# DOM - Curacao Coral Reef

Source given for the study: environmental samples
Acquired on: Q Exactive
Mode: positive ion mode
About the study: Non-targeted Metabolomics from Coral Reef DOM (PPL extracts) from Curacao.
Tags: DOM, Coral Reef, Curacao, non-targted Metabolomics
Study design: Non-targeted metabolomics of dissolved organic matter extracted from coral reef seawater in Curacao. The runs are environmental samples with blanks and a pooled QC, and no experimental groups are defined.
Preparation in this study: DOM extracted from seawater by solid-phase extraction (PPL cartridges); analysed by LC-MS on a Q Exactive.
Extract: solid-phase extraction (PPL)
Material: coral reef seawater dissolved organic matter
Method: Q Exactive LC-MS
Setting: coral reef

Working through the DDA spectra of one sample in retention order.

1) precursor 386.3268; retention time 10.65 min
strong (>30%): 228.1959 [C13H26NO2+] 175.1483 [C13H19+] 163.1118 [C11H15O+]
medium (5-30%): 211.1690 [C13H23O2+] 193.1587 [C13H21O+] 151.1116 [C10H15O+] 149.1327 [C11H17+] 147.1172 [C11H15+] 137.0963 [C9H13O+] 135.1169 [C10H15+] 135.0803 [C9H11O+] 133.1012 [C10H13+] 123.1168 [C9H15+] 121.1013 [C9H13+] 119.0855 [C9H11+] 111.1170 [C8H15+] 111.0804 [C7H11O+] 109.1013 [C8H13+] 107.0856 [C8H11+] 107.0491 [C7H7O+] 105.0701 [C8H9+] 105.0335 [C7H5O+] 103.0752 [C5H11O2+] 97.1011 [C7H13+] 97.0650 [C6H9O+] 95.0855 [C7H11+] 93.0699 [C7H9+] 91.0542 [C7H7+] 85.0648 [C5H9O+] 83.0858 [C6H11+] 81.0701 [C6H9+]
weak (<5%): 229.1806 [C13H25O3+] 161.1326 151.1483 [C11H19+] 125.0963 [C8H13O+] 123.0806
Identity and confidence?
Best ion formula, uncertain: C22H44NO4+.

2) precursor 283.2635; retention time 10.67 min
strong (>30%): 265.2527 [C18H33O+] 247.2421 [C18H31+] 177.1638 163.1482 153.1274 [C10H17O+] 149.1325 [C11H17+] 139.1117 [C9H15O+] 135.1168 [C10H15+] 125.0961 [C8H13O+] 123.1168 [C9H15+] 121.1012 [C9H13+] 111.1169 [C8H15+] 111.0804 [C7H11O+] 109.1012 [C8H13+] 107.0856 [C8H11+] 97.1012 [C7H13+] 97.0649 [C6H9O+] 95.0856 [C7H11+] 93.0699 [C7H9+] 85.1013 [C6H13+] 83.0857 [C6H11+] 81.0701 [C6H9+]
medium (5-30%): 209.1900 [C14H25O+] 205.1950 [C15H25+] 195.1742 [C13H23O+] 191.1794 181.1587 [C12H21O+] 167.1431 [C11H19O+] 151.1481 [C11H19+] 143.1066 [C8H15O2+] 137.1324 [C10H17+] 133.1012 [C10H13+] 129.0910 [C7H13O2+] 115.0754 [C6H11O2+] 99.0805 [C6H11O+] 79.0544 [C6H7+]
Identity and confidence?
Composition C18H35O2+; not identified further.

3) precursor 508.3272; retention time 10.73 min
strong (>30%): 508.3282 [C28H46NO7+ precursor]
medium (5-30%): 436.3060 [C25H42NO5+] 302.1597 [C14H24NO6+] 300.1442 [C14H22NO6+] 276.2323 [C18H30NO+] 207.1740 [C14H23O+] 179.1796 [C13H23+] 123.0805 [C8H11O+] 116.0707 [C5H10NO2+] 115.0754 [C6H11O2+] 114.0550 [C5H8NO2+] 111.0804 [C7H11O+] 109.1012 [C8H13+] 107.0855 [C8H11+] 97.0648 [C6H9O+] 95.0856 [C7H11+] 93.0700 [C7H9+] 81.0700 [C6H9+]
weak (<5%): 452.3006 [C25H42NO6+] 304.2265 [C19H30NO2+] 189.1637 [C14H21+] 151.1121 [C10H15O+] 147.1171 [C11H15+] 137.0963 [C9H13O+] 135.1166 [C10H15+] 133.1011 [C10H13+] 131.0854 [C10H11+] 123.1166 [C9H15+] 121.1010 [C9H13+] 119.0857 [C9H11+] 111.1170 [C8H15+] 109.0650 [C7H9O+] 105.0698 [C8H9+] 97.1014 [C7H13+] 91.0541 [C7H7+] 83.0857 [C6H11+]
What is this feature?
Composition C28H46NO7+; not identified further. Likely class: Peptidomimetics.

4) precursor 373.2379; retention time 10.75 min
strong (>30%): 253.1951 [C19H25+] 211.1481 [C16H19+] 197.1324 [C15H17+] 185.1324 [C14H17+] 183.1168 [C14H15+] 173.1324 [C13H17+] 171.1167 [C13H15+] 169.1012 [C13H13+] 159.1169 [C12H15+] 157.1012 [C12H13+] 155.0855 [C12H11+] 145.1012 [C11H13+] 143.0855 [C11H11+] 131.0855 [C10H11+] 119.0855 [C9H11+] 109.1012 [C8H13+] 105.0699 [C8H9+] 95.0855 [C7H11+] 81.0700 [C6H9+]
medium (5-30%): 373.2376 [C23H33O4+ precursor] 281.1899 [C20H25O+] 225.1637 [C17H21+] 217.1591 [C15H21O+] 195.1167 [C15H15+] 161.1325 [C12H17+] 149.0961 [C10H13O+] 147.1168 [C11H15+] 142.0776 135.1167 [C10H15+] 133.1011 [C10H13+] 129.0699 [C10H9+] 121.1011 [C9H13+] 107.0855 [C8H11+] 93.0699 [C7H9+] 91.0541 [C7H7+] 79.0544 [C6H7+]
What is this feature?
Composition C23H33O4+; not identified further.

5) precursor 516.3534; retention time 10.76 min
strong (>30%): 117.0547 [C5H9O3+]
medium (5-30%): 498.2471 277.2169 [C18H29O2+] 233.1899 [C16H25O+] 173.1324 [C13H17+] 171.1164 [C13H15+] 167.1065 [C10H15O2+] 165.0912 [C10H13O2+] 161.0814 [C7H13O4+] 159.1169 [C12H15+] 153.0911 [C9H13O2+] 151.1119 [C10H15O+] 149.0963 [C10H13O+] 147.1172 [C11H15+] 147.0803 [C10H11O+] 145.1014 [C11H13+] 137.0961 [C9H13O+] 135.1169 [C10H15+] 133.1010 [C10H13+] 131.0858 [C10H11+] 121.1014 [C9H13+] 121.0646 [C8H9O+] 119.0855 [C9H11+] 111.1168 [C8H15+] 111.0805 [C7H11O+] 109.1013 [C8H13+] 109.0647 [C7H9O+] 107.0857 [C8H11+] 105.0698 [C8H9+] 97.0648 [C6H9O+] 95.0854 [C7H11+] 95.0492 [C6H7O+] 93.0699 [C7H9+] 91.0540 [C7H7+] 85.0650 [C5H9O+] 81.0700 [C6H9+]
Which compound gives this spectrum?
Likely formula C27H46O8 ([M+NH4]+, ion C27H50NO8+).

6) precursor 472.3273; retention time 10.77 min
strong (>30%): 117.0546 [C5H9O3+]
medium (5-30%): 472.3305 [C25H46NO7+ precursor] 343.1759 [C17H27O7+] 277.2163 [C18H29O2+] 233.1900 [C16H25O+] 209.1172 [C12H17O3+] 165.0911 [C10H13O2+] 161.0811 [C7H13O4+] 121.0648 [C8H9O+]
weak (<5%): 361.1852 321.2417 197.1172 191.1066 179.1065 172.9554 163.1118 159.1168 149.0963 147.0804 [C10H11O+] 145.1014 135.0806 [C9H11O+] 133.1010 119.0856 111.1166 109.1012 109.0648 107.0856 105.0699 97.0648 95.0856 93.0700 [C7H9+] 91.0539 89.0599 87.0441 [C4H7O2+] 85.0648 81.0701
What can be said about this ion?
Likely formula C25H42O7 ([M+NH4]+, ion C25H46NO7+). Likely class: Benzene and substituted derivatives.
Structure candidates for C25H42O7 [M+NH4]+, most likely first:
- COC(=O)COCCOCCOCCOCCOc1ccc(C(C)(C)CC(C)(C)C)cc1 (in silico), p=0.21
- CCCCCCCCc1ccc(OCCOCCOCCOCCOCC(=O)OC)cc1, p=0.04
- not listed, p=0.75

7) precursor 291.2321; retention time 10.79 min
strong (>30%): 255.2108 [C19H27+] 113.0597 [C6H9O2+] 85.0649 [C5H9O+]
medium (5-30%): 273.2212 [C19H29O+] 231.2107 [C17H27+] 215.1795 [C16H23+] 199.1481 171.1168
weak (<5%): 291.2316 [C19H31O2+ precursor] 229.1951 213.1637 189.1637 185.1324 175.1481 173.1325 163.1482 161.1326 159.1169 157.1012 149.1325 147.1168 [C11H15+] 145.1010 143.0855 135.1167 [C10H15+] 133.1011 131.0855 121.1012 119.0855 117.0697 113.0958 109.1012 107.0855 105.0699 95.0855 93.0699 81.0700
Identity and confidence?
Composition C19H31O2+; not identified further.

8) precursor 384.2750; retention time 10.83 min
strong (>30%): 219.1746 [C15H23O+]
medium (5-30%): 255.1229 [C13H19O5+] 117.0547 [C5H9O3+]
weak (<5%): 384.2767 [C21H38NO5+ precursor] 203.1434 177.0911 [C11H13O2+] 165.0911 149.1170 149.0963 135.0802 133.1011 133.0649 121.1012 121.0649 119.0856 109.1012 107.0857 105.0700 95.0856 93.0700 81.0701
Annotation?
Composition C21H38NO5+; not identified further.

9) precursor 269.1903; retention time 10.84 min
strong (>30%): 269.1902 [C19H25O+ precursor]
medium (5-30%): 254.1667 [C18H22O+•] 227.1432 [C16H19O+] 213.1275 [C15H17O+] 209.1326 [C16H17+] 175.1119 [C12H15O+] 95.0856 [C7H11+]
weak (<5%): 251.1806 226.1351 199.1479 [C15H19+] 187.1120 [C13H15O+] 185.1323 [C14H17+] 185.0971 [C13H13O+] 183.1175 [C14H15+] 171.1166 [C13H15+] 171.0805 [C12H11O+] 167.0855 [C13H11+] 159.1170 [C12H15+] 157.1012 [C12H13+] 149.1323 [C11H17+] 147.1167 [C11H15+] 145.1012 [C11H13+] 143.0853 [C11H11+] 135.1171 [C10H15+] 133.1012 [C10H13+] 123.1170 [C9H15+] 121.1014 [C9H13+] 119.0853 [C9H11+] 109.1015 [C8H13+] 107.0857 [C8H11+] 105.0703 [C8H9+] 97.1012 [C7H13+] 93.0700 [C7H9+] 85.0650 [C5H9O+] 83.0857 [C6H11+] 81.0702 [C6H9+]
Annotation?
Composition C19H25O+; not identified further.

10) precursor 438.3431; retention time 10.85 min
strong (>30%): 133.0859 [C6H13O3+] 103.0754 [C5H11O2+] 103.0390 [C4H7O3+] 89.0598 [C4H9O2+] 85.1013 [C6H13+]
medium (5-30%): 421.3622 421.3123 257.2477 [C16H33O2+] 253.1281 [C10H21O7+] 239.1490 [C10H23O6+] 235.1175 [C10H19O6+] 207.1227 [C9H19O5+] 177.1125 [C8H17O4+] 147.1017 [C7H15O3+] 147.0651 [C6H11O4+] 131.0703 [C6H11O3+] 121.0860 [C5H13O3+] 111.1168 [C8H15+] 97.1012 [C7H13+] 91.0543 [C7H7+] 87.0441 [C4H7O2+]
weak (<5%): 301.2740 191.1280 168.1384 [C10H18NO+] 163.0969 151.1104 151.0969 [C6H15O4+] 117.0546 113.1323 109.1011 107.0853 107.0705 99.1169 [C7H15+] 95.0858 93.0700 83.0858 [C6H11+]
Identity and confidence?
Likely formula C22H44O7 ([M+NH4]+, ion C22H48NO7+).
Structure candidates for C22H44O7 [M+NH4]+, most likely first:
- 3,6,9,12,15-Pentaoxaheptacosanoicacid, CCCCCCCCCCCCOCCOCCOCCOCCOCC(=O)O, p=0.30
- CCCCCCCCCCCCOC(=O)COCCOCCOCCOCCO (in silico), p=0.03
- not listed, p=0.67

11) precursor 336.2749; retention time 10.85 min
strong (>30%): 151.0966 [C6H15O4+] 117.0546 [C5H9O3+] 89.0598
medium (5-30%): 220.1415 219.1378 179.0915 [C7H15O5+] 154.1227 [C9H16NO+] 133.0859 109.1013 [C8H13+] 107.0703 [C4H11O3+] 95.0856 [C7H11+] 87.0442 [C4H7O2+] 85.1013 [C6H13+] 81.0701 [C6H9+]
weak (<5%): 319.3022 319.2480 301.2881 200.2009 147.0651 137.0959 136.1119 135.1167 133.1007 123.1171 121.1008 119.0854 119.0704 [C5H11O3+] 111.1168 111.0803 107.0855 103.0751 103.0390 97.1012 93.0699 [C7H9+] 91.0541 83.0857
Annotation?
Likely formula C17H34O5 ([M+NH4]+, ion C17H38NO5+).

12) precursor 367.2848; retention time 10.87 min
strong (>30%): 221.1538 [C14H21O2+] 121.1012 [C9H13+] 113.0597 [C6H9O2+] 97.0649 [C6H9O+] 95.0492 [C6H7O+]
medium (5-30%): 239.1631 223.1691 [C14H23O2+] 219.1745 [C15H23O+] 203.1432 185.1324 [C14H17+] 163.1118 [C11H15O+] 161.1323 [C12H17+] 159.1170 [C12H15+] 147.0807 [C10H11O+] 145.1013 [C11H13+] 133.1012 [C10H13+] 129.1276 [C8H17O+] 127.1114 [C8H15O+] 119.0856 [C9H11+] 111.1169 [C8H15+] 109.1013 [C8H13+] 107.0856 [C8H11+] 105.0700 [C8H9+] 95.0854 [C7H11+] 85.0650 [C5H9O+] 81.0700 [C6H9+]
weak (<5%): 223.2174 165.0916 [C10H13O2+] 161.0963 [C11H13O+] 157.1013 147.1168 143.0856 [C11H11+] 135.1168 93.0698 [C7H9+] 91.0544 [C7H7+] 83.0858
What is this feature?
Composition C22H39O4+; not identified further.
